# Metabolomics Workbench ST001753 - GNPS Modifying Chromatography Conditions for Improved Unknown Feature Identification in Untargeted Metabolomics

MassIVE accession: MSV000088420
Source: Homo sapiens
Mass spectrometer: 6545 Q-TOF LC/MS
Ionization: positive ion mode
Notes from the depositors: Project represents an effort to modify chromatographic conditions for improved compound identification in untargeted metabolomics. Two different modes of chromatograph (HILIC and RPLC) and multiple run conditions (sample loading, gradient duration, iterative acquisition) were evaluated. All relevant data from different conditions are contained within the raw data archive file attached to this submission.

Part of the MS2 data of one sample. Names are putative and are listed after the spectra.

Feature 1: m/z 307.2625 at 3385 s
strong (>30%): 43.018 [C2H3O+] 43.055 [C3H7+] 57.071 [C4H9+] 71.049 [C4H7O+] 81.070 [C6H9+] 93.070 [C7H9+] 95.086 [C7H11+] 97.101 [C7H13+] 105.070 [C8H9+] 107.085 [C8H11+] 109.101 [C8H13+] 121.101 [C9H13+] 123.116 [C9H15+] 147.118 149.131 [C11H17+] 151.147 [C11H19+] 203.178 [C15H23+]
medium (5-30%): 55.055 [C4H7+] 67.054 [C5H7+] 69.071 [C5H9+] 83.085 [C6H11+] 125.096 [C8H13O+] 133.100 [C10H13+] 145.100 [C11H13+] 159.115 [C12H15+] 173.132 201.161 205.194 [C15H25+]
Feature 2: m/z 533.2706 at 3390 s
strong (>30%): 357.201 [C20H30NaO4+] 357.238 [C21H34NaO3+] 533.269 [C27H42NaO9+ (precursor)]
medium (5-30%): 199.020 [C6H8NaO6+] 358.241
weak (<5%): 123.078 135.117 181.010 217.033 227.173 339.260 357.153 358.202 515.255
Feature 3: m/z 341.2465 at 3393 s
strong (>30%): 341.246 [C23H33O2+ (precursor)]
medium (5-30%): 81.070 [C6H9+] 93.069 [C7H9+] 95.085 [C7H11+] 107.085 [C8H11+] 119.086 [C9H11+] 121.101 [C9H13+] 123.117 [C9H15+] 133.101 [C10H13+] 135.117 [C10H15+] 145.100 [C11H13+] 157.099 159.115 [C12H15+] 161.130 171.115 [C13H15+] 173.132 [C13H17+] 175.148 [C13H19+] 185.131 [C14H17+] 199.148 [C15H19+] 213.127 [C15H17O+] 213.163 [C16H21+] 231.136 [C15H19O2+] 233.152 [C15H21O2+] 279.207 281.222 285.180 305.223 [C23H29+] 323.235 [C23H31O+]
Feature 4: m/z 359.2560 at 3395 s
strong (>30%): 341.245 [C23H33O2+]
medium (5-30%): 81.069 [C6H9+] 95.086 [C7H11+] 105.069 [C8H9+] 107.085 [C8H11+] 157.099 171.118 199.149 [C15H19+] 213.126 [C15H17O+] 213.163 [C16H21+] 229.157 [C16H21O+] 231.136 [C15H19O2+] 259.169 [C17H23O2+] 279.209 [C21H27+] 281.227 [C21H29+] 323.235 [C23H31O+] 342.250
weak (<5%): 83.084 85.064 [C5H9O+] 143.085 [C11H11+] 145.100 [C11H13+] 159.115 161.133 [C12H17+] 177.084 179.105 247.168 305.218 359.261 [C23H35O3+ (precursor)]
Feature 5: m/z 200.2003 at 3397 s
strong (>30%): 43.055 [C3H7+] 57.070 [C4H9+] 88.076 [C4H10NO+] 130.159 [C8H20N+] 144.138 [C8H18NO+] 200.200 [C12H26NO+ (precursor)]
medium (5-30%): 41.039 [C3H5+] 70.067 71.049 [C4H7O+] 74.096 [C4H12N+] 91.056 100.933 115.040 168.867 169.982
weak (<5%): 56.048 67.933 81.070 [C6H9+] 86.096 93.070 96.920 109.896 116.058 116.070 119.083 146.971 158.103 171.081
Feature 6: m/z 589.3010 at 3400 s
strong (>30%): 199.020 [C6H8NaO6+] 589.298 [C30H46NaO10+ (precursor)]
medium (5-30%): 181.010 [C6H6NaO5+] 217.031 [C6H10NaO7+] 413.263 [C24H38NaO4+]
weak (<5%): 162.999 [C6H4NaO4+] 180.977 200.024 215.101 271.098 301.147 343.166 344.162 409.254 414.269 543.217
Feature 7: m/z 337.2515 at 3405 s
strong (>30%): 209.131 [C16H17+] 227.142 [C16H19O+] 319.240 [C24H31+] 337.250 [C24H33O+ (precursor)]
medium (5-30%): 81.069 [C6H9+] 85.064 [C5H9O+] 93.070 [C7H9+] 107.084 [C8H11+] 109.101 [C8H13+] 155.081 169.101 [C13H13+] 171.115 [C13H15+] 183.115 [C14H15+] 185.129 195.116 [C15H15+] 199.148 [C15H19+] 211.147 [C16H19+] 223.144 225.158 227.179 [C17H23+] 237.162 [C18H21+] 251.175 255.171 277.193 [C21H25+] 293.226 [C22H29+]
weak (<5%): 131.085 [C10H11+] 135.115 [C10H15+] 229.156
Feature 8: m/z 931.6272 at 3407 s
strong (>30%): 430.295 [C26H40NO4+] 448.303 [C26H42NO5+] 466.315 [C26H44NO6+]
medium (5-30%): 412.284 [C26H38NO3+] 449.305 467.317 931.622 [C52H87N2O12+ (precursor)]
weak (<5%): 337.249 413.282 431.297
Feature 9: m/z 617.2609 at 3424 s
strong (>30%): 299.138 [C17H19N2O3+] 617.255 [C33H37N4O8+ (precursor)]
medium (5-30%): 253.132 [C16H17N2O+] 255.110 283.104 301.117 [C16H17N2O4+] 303.133 [C16H19N2O4+] 427.153 [C27H23O5+] 599.246 [C33H35N4O7+]
weak (<5%): 57.052 87.045 115.054 241.095 277.114 285.114 291.133 300.119 [C12H18N3O6+] 300.141 302.118 304.135 313.122 317.105 331.129 429.159 529.192 553.127 570.329 585.305
Feature 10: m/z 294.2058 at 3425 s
strong (>30%): 57.070 [C4H9+] 161.095 [C11H13O+] 165.054 [C9H9O3+] 179.105 203.105 221.115 [C13H17O3+]
medium (5-30%): 121.101 [C9H13+] 147.115 [C11H15+] 175.110 [C12H15O+] 179.142 [C12H19O+] 219.135 222.123 234.089 276.101
weak (<5%): 68.060 93.068 95.084 138.097 153.087 159.077 163.072 167.000 175.071 177.048 183.117 [C14H15+] 189.091 206.097 207.096
Feature 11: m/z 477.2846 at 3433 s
strong (>30%): 283.240 [C21H31+]
medium (5-30%): 95.085 [C7H11+] 141.018 [C6H5O4+] 173.129 175.147 [C13H19+] 187.146 284.244 301.251 [C21H33O+]
weak (<5%): 85.027 101.056 109.100 113.023 119.087 121.100 [C9H13+] 135.117 [C10H15+] 147.116 149.131 [C11H17+] 159.025 161.130 179.082 188.151 189.162 201.161 213.161 227.178 [C17H23+] 257.220 414.949 460.181
Feature 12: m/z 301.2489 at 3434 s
strong (>30%): 81.071 [C6H9+] 95.085 [C7H11+] 109.100 [C8H13+] 135.116 [C10H15+] 187.147 [C14H19+] 201.162 [C15H21+] 283.239 [C16H31N2O2+]
medium (5-30%): 83.084 [C6H11+] 85.065 [C5H9O+] 91.055 [C7H7+] 93.069 [C7H9+] 97.101 [C7H13+] 105.070 [C8H9+] 121.098 129.070 [C10H9+] 131.084 [C10H11+] 137.094 145.061 [C5H9N2O3+] 147.117 [C11H15+] 159.117 [C12H15+] 161.132 [C12H17+] 163.145 [C7H19N2O2+] 175.148 [C13H19+] 241.191 [C13H25N2O2+] 255.117 257.224 [C14H29N2O2+] 273.215 [C14H29N2O3+] 301.248 [C16H33N2O3+ (precursor)]
Feature 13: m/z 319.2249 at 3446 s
strong (>30%): 69.070 [C5H9+] 81.070 [C6H9+] 93.069 [C7H9+] 95.085 [C7H11+] 105.070 [C8H9+] 107.086 [C8H11+] 121.101 [C9H13+] 135.116 [C10H15+] 145.102 [C11H13+] 189.162
medium (5-30%): 43.019 43.055 [C3H7+] 55.053 [C4H7+] 67.054 [C5H7+] 115.039 [C5H7O3+] 123.117 [C9H15+] 131.086 [C10H11+] 133.100 [C10H13+] 147.116 [C11H15+] 149.095 [C10H13O+] 159.116 [C12H15+] 161.132 [C12H17+] 169.100 [C13H13+] 187.111 [C13H15O+] 191.178 [C14H23+] 205.118 245.148 301.216 [C20H29O2+]
Feature 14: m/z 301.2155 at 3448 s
strong (>30%): 43.055 [C3H7+] 67.054 [C5H7+] 81.071 [C6H9+] 93.069 [C7H9+] 95.086 [C7H11+] 107.086 [C8H11+] 109.102 [C8H13+] 117.070 [C9H9+] 119.085 [C9H11+] 123.115 131.085 [C10H11+] 133.099 143.086 [C11H11+] 145.102 [C11H13+] 147.116 [C11H15+] 149.134 159.115 161.132 [C12H17+] 185.132 [C14H17+] 187.148 [C14H19+] 199.146 227.177 [C17H23+] 255.113 255.208 301.215 [C20H29O2+ (precursor)]
medium (5-30%): 175.145 201.162 [C15H21+] 283.202
Feature 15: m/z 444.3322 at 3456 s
strong (>30%): 444.331 [C24H46NO6+ (precursor)]
medium (5-30%): 60.081 [C3H10N+] 85.028 [C4H5O2+] 283.226 [C17H31O3+]
weak (<5%): 81.069 [C6H9+] 83.086 [C6H11+] 85.065 95.085 [C7H11+] 99.080 [C6H11O+] 101.059 111.080 [C7H11O+] 135.117 [C10H15+] 137.129 144.103 149.132 [C11H17+] 153.127 167.142 [C11H19O+] 219.207 237.189 237.218 247.205 265.215 [C17H29O2+] 284.231 317.197 339.251 [C20H35O4+] 340.246 349.238 [C21H33O4+] 367.245 [C21H35O5+]
Feature 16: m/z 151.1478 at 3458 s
strong (>30%): 41.039 [C3H5+] 43.055 [C3H7+] 55.055 [C4H7+] 57.071 67.055 [C5H7+] 95.086 [C7H11+] 109.100 [C8H13+]
medium (5-30%): 43.018 69.070 [C5H9+] 79.054 [C6H7+] 81.071 [C6H9+] 91.055 93.069 [C7H9+] 107.086 [C8H11+] 122.949 151.145
weak (<5%): 44.059 59.930 65.037 77.038 82.942 90.934 92.965 107.048 108.066 123.115 124.047 133.089
Feature 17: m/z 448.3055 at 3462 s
strong (>30%): 76.040 [C2H6NO2+] 319.243 [C24H31+] 337.251 [C24H33O+] 412.283 [C26H38NO3+] 430.293 [C26H40NO4+]
medium (5-30%): 81.071 85.066 [C5H9O+] 119.084 133.100 [C10H13+] 145.102 [C11H13+] 149.130 158.079 159.116 [C12H15+] 161.131 [C12H17+] 185.129 199.148 [C15H19+] 209.128 223.144 225.166 227.142 [C16H19O+] 227.177 229.155 231.171 241.156 245.187 267.175 355.260 [C24H35O2+] 413.285
Feature 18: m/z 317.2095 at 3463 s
strong (>30%): 69.070 [C5H9+] 81.070 [C6H9+] 83.013 [C4H3O2+] 93.069 [C7H9+] 95.085 [C7H11+] 107.085 [C8H11+] 109.100 [C8H13+] 113.023 [C5H5O3+] 119.086 [C9H11+] 121.101 [C9H13+] 123.116 [C9H15+] 127.038 [C6H7O3+] 133.101 [C10H13+] 135.115 147.116 [C11H15+] 149.132 [C11H17+] 161.131 [C12H17+] 163.074 [C10H11O2+] 189.161 203.178 [C15H23+] 243.146 299.198 [C20H27O2+]
medium (5-30%): 83.085 [C6H11+] 85.029 [C4H5O2+] 145.101 [C11H13+] 173.131 [C13H17+] 187.108 219.135
Feature 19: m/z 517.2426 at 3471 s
strong (>30%): 199.020 [C6H8NaO6+] 341.207 [C20H30NaO3+] 517.240 [C26H38NaO9+ (precursor)]
medium (5-30%): 142.937 181.009 [C6H6NaO5+] 200.019 342.214
weak (<5%): 57.035 73.066 150.136 155.028 157.008 189.066 204.905 217.030 227.141 239.054 255.119 265.175 323.088 349.193 423.252 429.046 453.293 458.236 467.001 485.939 499.292
Feature 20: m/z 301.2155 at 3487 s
strong (>30%): 43.018 [C2H3O+] 43.055 [C3H7+] 55.019 [C3H3O+] 55.055 [C4H7+] 67.054 [C5H7+] 69.069 [C5H9+] 79.053 [C6H7+] 81.071 [C6H9+] 91.053 [C7H7+] 93.070 [C7H9+] 95.085 [C7H11+] 105.070 [C8H9+] 109.101 [C8H13+] 117.070 [C9H9+] 129.069 [C10H9+] 131.085 [C10H11+] 133.099 143.085 [C11H11+] 145.101 [C11H13+] 157.100 [C12H13+] 164.873 171.117 [C13H15+] 185.094 199.110 [C14H15O+] 217.121 [C14H17O2+] 241.192 243.171 301.215 [C20H29O2+ (precursor)]
Feature 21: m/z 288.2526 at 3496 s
strong (>30%): 95.086 [C7H11+] 97.065 [C6H9O+] 107.085 [C8H11+] 109.101 [C8H13+] 135.116 [C10H15+]
medium (5-30%): 43.018 [C2H3O+] 43.055 [C3H7+] 55.055 [C4H7+] 57.070 [C4H9+] 59.049 [C3H7O+] 69.070 [C5H9+] 81.069 [C6H9+] 83.085 [C6H11+] 93.070 [C7H9+] 111.081 [C7H11O+] 119.085 [C9H11+] 121.101 [C9H13+] 125.096 [C8H13O+] 149.132 [C11H17+] 153.127 [C10H17O+] 209.186
weak (<5%): 67.054 71.050 [C4H7O+] 71.086 [C5H11+] 79.053 85.064 [C5H9O+] 97.101 123.116
Feature 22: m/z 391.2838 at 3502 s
strong (>30%): 309.257 [C23H33+] 327.266 [C23H35O+] 337.252 [C24H33O+] 355.261 [C24H35O2+]
medium (5-30%): 105.069 [C8H9+] 107.085 [C8H11+] 109.100 119.084 121.100 [C9H13+] 123.078 147.116 [C11H15+] 148.116 149.134 161.130 185.132 [C14H17+] 199.148 [C15H19+] 201.162 [C15H21+] 213.163 [C16H21+] 215.178 [C16H23+] 227.142 229.155 235.167 245.154 [C16H21O2+] 247.167 255.168 319.239 [C24H31+] 338.253 373.271 [C24H37O3+]

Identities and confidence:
1 (307.2625): Likely formula C20H34O2 ([M+H]+, ion C20H35O2+).
2 (533.2706): Likely formula C27H42O9 ([M+Na]+, ion C27H42NaO9+).
Possible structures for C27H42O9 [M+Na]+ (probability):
  17alpha-hydroxypregnanolone glucuronide, CC(=O)C1(O)CCC2C3CCC4CC(OC5OC(C(=O)O)C(O)C(O)C5O)CCC4(C)C3CCC21C (9%)
  CC12CCC(O)CC1CCC1C2CCC2(C)C(C(=O)COC3OC(C(=O)O)C(O)C(O)C3O)CCC12 (5%)
  not listed (86%)
3 (341.2465): Ion formula C23H33O2+; adduct and structure open. Possibly an in-source product of 4.
4 (359.2560): Ion formula C23H35O3+; adduct and structure open.
5 (200.2003): Likely formula C12H25NO ([M+H]+, ion C12H26NO+).
Possible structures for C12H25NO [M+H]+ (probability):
  N,N-dibutylbutanamide, CCCCN(CCCC)C(=O)CCC (47%)
  not listed (53%)
6 (589.3010): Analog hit: a known compound | CC(CC(=O)O)C1CCC2C3C(O)CC4CC(OC5OC(C(=O)O)C(O)C(O)C5O)CCC4(C)C3CCC12C | [M+Na]+ | delta +12.0000 | +C. Ion C30H46NaO10+, neutral C30H46O10. The scaffold is a hypothesis.
7 (337.2515): Tentative composition C24H33O+.
8 (931.6272): Ion formula C52H87N2O12+; adduct and structure open.
9 (617.2609): Likely formula C33H36N4O8 ([M+H]+, ion C33H37N4O8+).
Possible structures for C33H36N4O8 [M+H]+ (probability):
  C=CC1=C(C)C(=Cc2[nH]c(Cc3[nH]c(C=C4NC(=O)C(C)C4=CC(=O)O)c(C)c3CCC(=O)O)c(CCC(=O)O)c2C)NC1=O (in silico) (6%)
  CC(=O)c1c(O)[nH]c(C=C2N=C(CC3=NC(=Cc4[nH]c(O)c(C(C)=O)c4C)C(C)=C3CCC(=O)O)C(CCC(=O)O)=C2C)c1C (5%)
  C=CC1=C(C)C(=O)NC1=Cc1[nH]c(Cc2[nH]c(C=C3NC(=O)C(CC(=O)O)=C3C)c(C)c2CCC(=O)O)c(CCC(=O)O)c1C (in silico) (3%)
  not listed (86%)
10 (294.2058): Ion formula C17H28NO3+; adduct and structure open.
11 (477.2846): Tentative composition C27H41O7+.
12 (301.2489): Formula only (level 4): C16H32N2O3, [M+H]+.
13 (319.2249): Ion formula C20H31O3+; adduct and structure open.
14 (301.2155): Ion formula C20H29O2+; adduct and structure open.
15 (444.3322): [M+H]+ of CAR 17:1;O2, C24H45NO6 (rule-based lipid annotation). Only the carbons, unsaturation and extra oxygens of the chain are known.
16 (151.1478): Ion formula C11H19+; adduct and structure open.
17 (448.3055): Ion formula C26H42NO5+; adduct and structure open.
18 (317.2095): Ion formula C20H29O3+; adduct and structure open.
19 (517.2426): Likely formula C26H38O9 ([M+Na]+, ion C26H38NaO9+).
20 (301.2155): Ion formula C20H29O2+; adduct and structure open.
21 (288.2526): Likely formula C16H30O3 ([M+NH4]+, ion C16H34NO3+).
Possible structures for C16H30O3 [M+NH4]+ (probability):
  7-(2-hydroxyethoxy)-2,4,7,9-tetramethyldec-5-yn-4-ol, CC(C)CC(C)(O)C#CC(C)(CC(C)C)OCCO (18%)
  not listed (82%)
22 (391.2838): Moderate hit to 12-Ketolithocholic acid, C1CC2C3CCC4CC(O)CCC4(C)C3CC(=O)C2(C)C1C(C)CCC(=O)O; C24H38O4 as [M+H]+. The formula is firmer than the structure.
